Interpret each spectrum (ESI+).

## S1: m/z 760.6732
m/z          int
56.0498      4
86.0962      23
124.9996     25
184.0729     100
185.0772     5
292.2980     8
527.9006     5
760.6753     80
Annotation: Unknown. It comes off at 5.2 min.

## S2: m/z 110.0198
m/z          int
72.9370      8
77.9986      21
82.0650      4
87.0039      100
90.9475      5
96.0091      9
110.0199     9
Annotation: Unknown. It comes off at 5.7 min.

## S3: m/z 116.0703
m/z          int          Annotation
70.0651      100          C4H8N+ (CH2O2 lost)
83.9935      5
92.9988      13
116.0703     21           precursor
Annotation: Ion formula C5H10NO2+; adduct and structure open. Likely class: Carboxylic acids and derivatives. May be an in-source fragment. Estimated probability 1.00. It comes off at 5.8 min.

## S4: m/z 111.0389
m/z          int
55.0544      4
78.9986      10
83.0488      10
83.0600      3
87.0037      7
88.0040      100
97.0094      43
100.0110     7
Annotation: No annotation. It comes off at 6.0 min.

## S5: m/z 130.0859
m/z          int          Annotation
56.0497      3
78.9969      6
84.0442      100          C4H6NO+ (C2H6O lost)
84.0806      7            C5H10N+ (CH2O2 lost)
97.0074      12
120.0233     4
130.0860     5            precursor
Annotation: Ion formula C6H12NO2+; adduct and structure open. Estimated probability 1.00. It comes off at 6.4 min.

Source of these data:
Organism: Mus musculus
Instrument: Q Exactive
Material: stomach tissue
Time: 89 days
Health: uninfected
Method: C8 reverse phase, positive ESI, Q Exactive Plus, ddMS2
Stomach position: middle
Data set: Mice GIMap Stomach Positive
